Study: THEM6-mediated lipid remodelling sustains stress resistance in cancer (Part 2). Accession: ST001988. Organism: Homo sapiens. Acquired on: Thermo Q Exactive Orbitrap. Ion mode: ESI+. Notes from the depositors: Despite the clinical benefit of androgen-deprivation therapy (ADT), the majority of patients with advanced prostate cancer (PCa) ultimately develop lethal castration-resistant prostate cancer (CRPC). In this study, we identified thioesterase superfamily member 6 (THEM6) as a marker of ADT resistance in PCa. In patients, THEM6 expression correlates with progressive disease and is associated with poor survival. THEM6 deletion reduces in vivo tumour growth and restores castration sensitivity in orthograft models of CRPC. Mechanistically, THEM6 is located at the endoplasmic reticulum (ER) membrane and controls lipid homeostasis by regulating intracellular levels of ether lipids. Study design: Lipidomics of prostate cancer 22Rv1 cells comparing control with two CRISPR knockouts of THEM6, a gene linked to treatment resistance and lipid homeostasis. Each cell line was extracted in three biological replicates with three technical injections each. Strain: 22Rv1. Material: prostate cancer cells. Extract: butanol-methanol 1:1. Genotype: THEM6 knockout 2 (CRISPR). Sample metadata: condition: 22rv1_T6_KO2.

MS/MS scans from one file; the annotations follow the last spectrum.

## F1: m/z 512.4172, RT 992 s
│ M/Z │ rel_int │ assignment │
│ 66.0383 │ 42 │  │
│ 67.9274 │ 44 │  │
│ 82.0382 │ 62 │  │
│ 89.0598 │ 1000 │ C4H9O2+ │
│ 91.9502 │ 52 │  │
│ 133.0860 │ 966 │ C6H13O3+ │
│ 177.1120 │ 444 │ C8H17O4+ │
│ 179.0804 │ 67 │  │
│ 256.2629 │ 134 │ C16H34NO+ │
│ 283.2635 │ 273 │  │
│ 327.2012 │ 913 │ C14H31O8+ │
│ 432.7597 │ 59 │  │
│ 448.3077 │ 62 │  │
│ 497.1739 │ 67 │  │
## F2: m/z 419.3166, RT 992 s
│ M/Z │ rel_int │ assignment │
│ 57.0703 │ 386 │ C4H9+ │
│ 71.0858 │ 963 │ C5H11+ │
│ 85.1014 │ 549 │ C6H13+ │
│ 107.0491 │ 43 │ C7H7O+ │
│ 127.1480 │ 51 │ C9H19+ │
│ 149.0235 │ 1000 │ C8H5O3+ │
│ 177.0884 │ 94 │  │
│ 207.0995 │ 268 │  │
│ 214.7603 │ 37 │  │
│ 283.1511 │ 58 │  │
## F3: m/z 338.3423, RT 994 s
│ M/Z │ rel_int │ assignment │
│ 57.0701 │ 43 │ C4H9+ │
│ 69.0703 │ 52 │ C5H9+ │
│ 71.0857 │ 85 │ C5H11+ │
│ 81.0699 │ 68 │ C6H9+ │
│ 83.0856 │ 119 │ C6H11+ │
│ 93.9086 │ 54 │  │
│ 95.0857 │ 74 │ C7H11+ │
│ 97.1014 │ 254 │ C7H13+ │
│ 111.1167 │ 117 │ C8H15+ │
│ 119.9016 │ 49 │  │
│ 121.1012 │ 101 │ C9H13+ │
│ 135.1175 │ 68 │ C10H15+ │
│ 142.1233 │ 55 │ C8H16NO+ │
│ 303.3044 │ 270 │ C22H39+ (loss of H2O + NH3) │
│ 321.3149 │ 367 │ C22H41O+ (loss of NH3) │
│ 338.3419 │ 1000 │ precursor │
## F4: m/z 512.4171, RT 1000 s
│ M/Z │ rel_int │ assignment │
│ 79.1129 │ 45 │  │
│ 89.0597 │ 720 │ C4H9O2+ │
│ 133.0859 │ 1000 │ C6H13O3+ │
│ 177.1120 │ 343 │ C8H17O4+ │
│ 221.1381 │ 63 │ C10H21O5+ │
│ 239.1502 │ 65 │ C10H23O6+ │
│ 256.2629 │ 245 │ C16H34NO+ │
│ 283.2630 │ 102 │  │
│ 283.3165 │ 44 │  │
│ 327.2017 │ 844 │ C14H31O8+ │
## F5: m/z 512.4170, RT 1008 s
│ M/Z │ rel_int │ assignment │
│ 68.0819 │ 46 │  │
│ 89.0599 │ 814 │ C4H9O2+ │
│ 101.0173 │ 36 │  │
│ 133.0861 │ 1000 │ C6H13O3+ │
│ 177.1129 │ 290 │ C8H17O4+ │
│ 256.2644 │ 175 │ C16H34NO+ │
│ 283.2632 │ 102 │  │
│ 327.2009 │ 735 │ C14H31O8+ │
│ 442.4109 │ 45 │  │
## F6: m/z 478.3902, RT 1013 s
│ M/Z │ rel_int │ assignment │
│ 60.0810 │ 58 │ C3H10N+ │
│ 88.1122 │ 1000 │ C5H14N+ │
│ 133.8512 │ 57 │  │
│ 297.0968 │ 57 │  │
## F7: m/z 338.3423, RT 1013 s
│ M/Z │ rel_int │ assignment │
│ 57.0704 │ 84 │ C4H9+ │
│ 60.0812 │ 103 │ C3H10N+ │
│ 71.0858 │ 62 │ C5H11+ │
│ 81.0699 │ 97 │ C6H9+ │
│ 83.0858 │ 107 │ C6H11+ │
│ 95.0858 │ 108 │ C7H11+ │
│ 97.1012 │ 176 │ C7H13+ │
│ 100.0756 │ 73 │ C5H10NO+ │
│ 111.1171 │ 148 │ C8H15+ │
│ 114.0913 │ 82 │ C6H12NO+ │
│ 121.1004 │ 65 │ C9H13+ │
│ 149.1331 │ 112 │ C11H17+ │
│ 198.1847 │ 93 │ C12H24NO+ │
│ 303.3050 │ 396 │ C22H39+ (loss of H2O + NH3) │
│ 321.3150 │ 458 │ C22H41O+ (loss of NH3) │
│ 338.3414 │ 1000 │ precursor │
## F8: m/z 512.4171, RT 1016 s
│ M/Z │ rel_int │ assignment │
│ 60.9200 │ 35 │  │
│ 89.0599 │ 760 │ C4H9O2+ │
│ 94.9798 │ 41 │  │
│ 133.0861 │ 1000 │ C6H13O3+ │
│ 177.1124 │ 275 │ C8H17O4+ │
│ 192.7956 │ 42 │  │
│ 221.1381 │ 46 │ C10H21O5+ │
│ 256.2642 │ 179 │ C16H34NO+ │
│ 283.1764 │ 50 │ C12H27O7+ │
│ 283.2642 │ 95 │  │
│ 327.2015 │ 884 │ C14H31O8+ │
│ 357.2506 │ 54 │  │
## F9: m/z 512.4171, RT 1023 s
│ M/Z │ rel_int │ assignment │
│ 52.9608 │ 41 │  │
│ 63.9094 │ 35 │  │
│ 89.0599 │ 737 │ C4H9O2+ │
│ 133.0861 │ 1000 │ C6H13O3+ │
│ 177.1131 │ 291 │ C8H17O4+ │
│ 178.2183 │ 43 │  │
│ 212.1195 │ 40 │  │
│ 256.2644 │ 96 │ C16H34NO+ │
│ 283.2632 │ 84 │  │
│ 313.7460 │ 42 │  │
│ 327.2022 │ 789 │ C14H31O8+ │
## F10: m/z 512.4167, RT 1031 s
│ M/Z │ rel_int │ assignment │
│ 62.0255 │ 40 │  │
│ 89.0599 │ 851 │ C4H9O2+ │
│ 133.0861 │ 1000 │ C6H13O3+ │
│ 141.9633 │ 45 │  │
│ 141.9825 │ 48 │  │
│ 175.8483 │ 49 │  │
│ 176.2208 │ 41 │  │
│ 177.1124 │ 327 │ C8H17O4+ │
│ 221.1391 │ 58 │ C10H21O5+ │
│ 244.0952 │ 44 │  │
│ 256.2632 │ 183 │ C16H34NO+ │
│ 283.2633 │ 80 │  │
│ 327.2017 │ 938 │ C14H31O8+ │
## F11: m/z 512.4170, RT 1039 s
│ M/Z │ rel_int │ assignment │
│ 57.0706 │ 39 │  │
│ 61.0066 │ 34 │  │
│ 72.0579 │ 38 │  │
│ 89.0598 │ 704 │ C4H9O2+ │
│ 133.0862 │ 1000 │ C6H13O3+ │
│ 177.1118 │ 331 │ C8H17O4+ │
│ 221.1386 │ 61 │ C10H21O5+ │
│ 256.2645 │ 88 │ C16H34NO+ │
│ 283.2646 │ 164 │  │
│ 327.2017 │ 815 │ C14H31O8+ │
## F12: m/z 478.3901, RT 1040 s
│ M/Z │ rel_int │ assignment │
│ 51.9623 │ 38 │  │
│ 88.1121 │ 1000 │ C5H14N+ │
│ 225.2839 │ 51 │  │
│ 242.2542 │ 58 │  │
│ 314.9814 │ 60 │  │
## F13: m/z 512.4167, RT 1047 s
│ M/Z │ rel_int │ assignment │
│ 59.0415 │ 46 │  │
│ 89.0598 │ 812 │ C4H9O2+ │
│ 133.0860 │ 1000 │ C6H13O3+ │
│ 177.1123 │ 477 │ C8H17O4+ │
│ 239.1485 │ 47 │ C10H23O6+ │
│ 256.2640 │ 287 │ C16H34NO+ │
│ 283.2645 │ 163 │  │
│ 327.2019 │ 742 │ C14H31O8+ │
## F14: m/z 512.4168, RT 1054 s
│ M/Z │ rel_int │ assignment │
│ 89.0597 │ 879 │ C4H9O2+ │
│ 133.0861 │ 947 │ C6H13O3+ │
│ 153.0284 │ 44 │  │
│ 177.1119 │ 332 │ C8H17O4+ │
│ 230.7795 │ 47 │  │
│ 256.2633 │ 188 │ C16H34NO+ │
│ 283.2639 │ 179 │  │
│ 318.1828 │ 49 │  │
│ 327.2012 │ 1000 │ C14H31O8+ │
│ 455.3886 │ 55 │  │
## F15: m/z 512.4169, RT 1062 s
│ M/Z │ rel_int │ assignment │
│ 72.9745 │ 37 │  │
│ 87.9059 │ 51 │  │
│ 89.0599 │ 784 │ C4H9O2+ │
│ 133.0859 │ 1000 │ C6H13O3+ │
│ 177.1118 │ 380 │ C8H17O4+ │
│ 256.2627 │ 157 │  │
│ 283.1739 │ 61 │  │
│ 283.2633 │ 92 │  │
│ 327.2016 │ 791 │ C14H31O8+ │
│ 440.1710 │ 44 │  │
## F16: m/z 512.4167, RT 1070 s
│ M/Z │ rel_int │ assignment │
│ 89.0598 │ 836 │ C4H9O2+ │
│ 133.0861 │ 962 │ C6H13O3+ │
│ 177.1122 │ 389 │ C8H17O4+ │
│ 256.2637 │ 216 │ C16H34NO+ │
│ 283.2659 │ 79 │  │
│ 327.2019 │ 1000 │ C14H31O8+ │
│ 381.3689 │ 68 │  │
## F17: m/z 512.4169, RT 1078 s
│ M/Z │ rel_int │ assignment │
│ 53.9473 │ 45 │  │
│ 89.0598 │ 817 │ C4H9O2+ │
│ 108.0023 │ 49 │  │
│ 133.0859 │ 1000 │ C6H13O3+ │
│ 153.0877 │ 53 │  │
│ 177.1125 │ 128 │ C8H17O4+ │
│ 239.1492 │ 58 │ C10H23O6+ │
│ 264.2640 │ 59 │  │
│ 283.2659 │ 60 │  │
│ 327.2014 │ 761 │ C14H31O8+ │
│ 344.1527 │ 55 │  │
│ 369.3009 │ 55 │  │
│ 436.6552 │ 54 │  │
│ 438.8724 │ 61 │  │
## F18: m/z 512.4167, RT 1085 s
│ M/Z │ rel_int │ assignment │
│ 57.0288 │ 71 │  │
│ 89.0598 │ 778 │ C4H9O2+ │
│ 133.0860 │ 889 │ C6H13O3+ │
│ 177.1120 │ 443 │ C8H17O4+ │
│ 242.0045 │ 58 │  │
│ 256.2655 │ 78 │  │
│ 327.2022 │ 1000 │ C14H31O8+ │
│ 394.2021 │ 79 │  │
│ 472.4625 │ 67 │  │
## F19: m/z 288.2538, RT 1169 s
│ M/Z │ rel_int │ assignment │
│ 88.0759 │ 508 │ C4H10NO+ │
│ 106.0864 │ 1000 │ C4H12NO2+ │
│ 227.2007 │ 234 │ C14H27O2+ (loss of C2H7NO) │
│ 288.2537 │ 300 │ precursor │

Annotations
F1 (512.4172): C26H58NO8+; most likely C26H54O8 as [M+NH4]+. No structure assigned. Likely class: Organooxygen compounds.
Ranked candidates for C26H54O8 [M+NH4]+: Dodecylheptaglycol, CCCCCCCCCCCCOCCOCCOCCOCCOCCOCCOCCO, p=0.30; CCCCCCCCCCC(C)OCCOCCOCCOCCOCCOCCOCCO (in silico), p=0.05; not listed, p=0.65
F2 (419.3166): Best formula C26H42O4 as [M+H]+; not identified further.
F3 (338.3423): [M+H]+ of FA 22:1 amide, C22H43NO. Estimated probability 0.96.
F4 (512.4171): Ion formula C26H58NO8+; adduct and structure open. Estimated probability 0.99.
F5 (512.4170): C26H58NO8+; most likely C26H54O8 as [M+NH4]+. No structure assigned. Estimated probability 0.95.
Ranked candidates for C26H54O8 [M+NH4]+: Dodecylheptaglycol, CCCCCCCCCCCCOCCOCCOCCOCCOCCOCCOCCO, p=0.30; CCCCCCCCCCC(C)OCCOCCOCCOCCOCCOCCOCCO (in silico), p=0.05; not listed, p=0.65
F6 (478.3902): Ion formula C29H52NO4+; adduct and structure open. Likely class: Steroids and steroid derivatives.
F7 (338.3423): C22H44NO+; most likely C22H43NO as [M+H]+. No structure assigned. Likely class: Fatty Acyls. Estimated probability 0.94.
F8 (512.4171): C26H58NO8+; most likely C26H54O8 as [M+NH4]+. No structure assigned. Likely class: Organooxygen compounds.
Ranked candidates for C26H54O8 [M+NH4]+: Dodecylheptaglycol, CCCCCCCCCCCCOCCOCCOCCOCCOCCOCCOCCO, p=0.30; CCCCCCCCCCC(C)OCCOCCOCCOCCOCCOCCOCCO (in silico), p=0.05; not listed, p=0.65
F9 (512.4171): C26H58NO8+; most likely C26H54O8 as [M+NH4]+. No structure assigned. Estimated probability 0.95.
Ranked candidates for C26H54O8 [M+NH4]+: Dodecylheptaglycol, CCCCCCCCCCCCOCCOCCOCCOCCOCCOCCOCCO, p=0.30; CCCCCCCCCCC(C)OCCOCCOCCOCCOCCOCCOCCO (in silico), p=0.05; not listed, p=0.65
F10 (512.4167): C26H58NO8+; most likely C26H54O8 as [M+NH4]+. No structure assigned.
Ranked candidates for C26H54O8 [M+NH4]+: Dodecylheptaglycol, CCCCCCCCCCCCOCCOCCOCCOCCOCCOCCOCCO, p=0.30; CCCCCCCCCCC(C)OCCOCCOCCOCCOCCOCCOCCO (in silico), p=0.05; not listed, p=0.65
F11 (512.4170): C26H58NO8+; most likely C26H54O8 as [M+NH4]+. No structure assigned. Estimated probability 0.95.
Ranked candidates for C26H54O8 [M+NH4]+: Dodecylheptaglycol, CCCCCCCCCCCCOCCOCCOCCOCCOCCOCCOCCO, p=0.30; CCCCCCCCCCC(C)OCCOCCOCCOCCOCCOCCOCCO (in silico), p=0.05; not listed, p=0.65
F12 (478.3901): Ion formula C29H52NO4+; adduct and structure open. Estimated probability 0.94.
F13 (512.4167): Ion formula C26H58NO8+; adduct and structure open. Likely class: Organooxygen compounds.
F14 (512.4168): C26H58NO8+; most likely C26H54O8 as [M+NH4]+. No structure assigned.
Ranked candidates for C26H54O8 [M+NH4]+: Dodecylheptaglycol, CCCCCCCCCCCCOCCOCCOCCOCCOCCOCCOCCO, p=0.30; CCCCCCCCCCC(C)OCCOCCOCCOCCOCCOCCOCCO (in silico), p=0.05; not listed, p=0.65
F15 (512.4169): C26H58NO8+; most likely C26H54O8 as [M+NH4]+. No structure assigned.
Ranked candidates for C26H54O8 [M+NH4]+: Dodecylheptaglycol, CCCCCCCCCCCCOCCOCCOCCOCCOCCOCCOCCO, p=0.30; CCCCCCCCCCC(C)OCCOCCOCCOCCOCCOCCOCCO (in silico), p=0.05; not listed, p=0.65
F16 (512.4167): Ion formula C26H58NO8+; adduct and structure open.
F17 (512.4169): C26H58NO8+; most likely C26H54O8 as [M+NH4]+. No structure assigned.
Ranked candidates for C26H54O8 [M+NH4]+: Dodecylheptaglycol, CCCCCCCCCCCCOCCOCCOCCOCCOCCOCCOCCO, p=0.30; CCCCCCCCCCC(C)OCCOCCOCCOCCOCCOCCOCCO (in silico), p=0.05; not listed, p=0.65
F18 (512.4167): C26H58NO8+; most likely C26H54O8 as [M+NH4]+. No structure assigned. Estimated probability 0.95.
Ranked candidates for C26H54O8 [M+NH4]+: Dodecylheptaglycol, CCCCCCCCCCCCOCCOCCOCCOCCOCCOCCOCCO, p=0.30; CCCCCCCCCCC(C)OCCOCCOCCOCCOCCOCCOCCO (in silico), p=0.05; not listed, p=0.65
F19 (288.2538): Neutral formula C16H33NO3 ([M+H]+); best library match Lauryl diethanolamide, SMILES CCCCCCCCCCCC(=O)N(CCO)CCO. Branching and double-bond position are not determined by this spectrum.
